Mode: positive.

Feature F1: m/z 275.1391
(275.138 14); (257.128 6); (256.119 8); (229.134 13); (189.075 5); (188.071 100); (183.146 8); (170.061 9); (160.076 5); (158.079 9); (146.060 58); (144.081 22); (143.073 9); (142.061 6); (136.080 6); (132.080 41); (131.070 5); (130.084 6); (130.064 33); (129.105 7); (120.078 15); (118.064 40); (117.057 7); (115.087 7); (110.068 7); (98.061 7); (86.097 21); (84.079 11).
Assigned ions: 188.071 C11H10NO2+, 146.060 C9H8NO+, 144.081 C10H10N+, 132.080 C9H10N+, 130.064 C9H8N+, 118.064 C8H8N+. C15H19N2O3+; most likely C15H18N2O3 as [M+H]+. No structure assigned. Likely class: Indoles and derivatives. Estimated probability 0.94. Retention time: 1.6 min.
Candidates for C15H18N2O3 [M+H]+, with the chance of each: 9% CC(=O)C(C)NC(Cc1c[nH]c2ccccc12)C(=O)O (in silico); 8% 3-(1H-indol-3-yl)-2-(2-methylpropanamido)propanoic acid, CC(C)C(=O)NC(Cc1c[nH]c2ccccc12)C(=O)O; 83% something else

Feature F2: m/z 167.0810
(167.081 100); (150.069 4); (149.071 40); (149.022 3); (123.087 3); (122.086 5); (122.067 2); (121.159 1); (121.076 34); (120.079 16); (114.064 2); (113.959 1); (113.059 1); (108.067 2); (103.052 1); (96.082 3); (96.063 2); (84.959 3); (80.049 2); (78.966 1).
Main product ions: 149.071 C8H9N2O+, 121.076 C7H9N2+. C8H11N2O2+; most likely C8H10N2O2 as [M+H]+. No structure assigned. Estimated probability 0.97. Retention time: 1.4 min.

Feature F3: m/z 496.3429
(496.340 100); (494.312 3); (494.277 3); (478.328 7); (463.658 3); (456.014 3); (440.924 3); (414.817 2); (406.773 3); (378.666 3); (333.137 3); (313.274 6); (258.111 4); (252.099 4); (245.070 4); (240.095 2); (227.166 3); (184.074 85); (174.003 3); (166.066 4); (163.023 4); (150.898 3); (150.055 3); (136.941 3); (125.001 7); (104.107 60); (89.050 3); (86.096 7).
Marker ions: 104.107 choline. C24H50NO7P, [M+H]+: LPC 16:0 or an isomer (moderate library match). Branching and the place of the chain on the backbone are not determined. (lysophosphatidylcholine). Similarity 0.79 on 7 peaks. Retention time: 4.9 min.

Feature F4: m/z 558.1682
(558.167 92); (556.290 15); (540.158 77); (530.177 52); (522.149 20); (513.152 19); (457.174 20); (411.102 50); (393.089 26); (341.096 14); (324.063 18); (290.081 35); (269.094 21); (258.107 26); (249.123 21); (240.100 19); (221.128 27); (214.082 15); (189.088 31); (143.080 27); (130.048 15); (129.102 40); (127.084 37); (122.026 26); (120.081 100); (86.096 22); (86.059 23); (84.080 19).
Assigned ions: 540.158 C22H30N5O7S2+, 221.128 C12H17N2O2+, 143.080 C6H11N2O2+, 122.026 C3H8NO2S+. The ion is C22H32N5O8S2+. Estimated probability 0.92. Retention time: 2.0 min.

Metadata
Source given for the study: Homo sapiens
Instrument: maXis
This injection: setting: aerobic; method: C18 reverse phase, positive ESI, maXis Impact HD; medium: reinforced clostridial medium; extract: SPE, 100% methanol elution; material: culture supernatant; strain: Staphylococcus epidermidis SK135
Study: HMP cultures full set
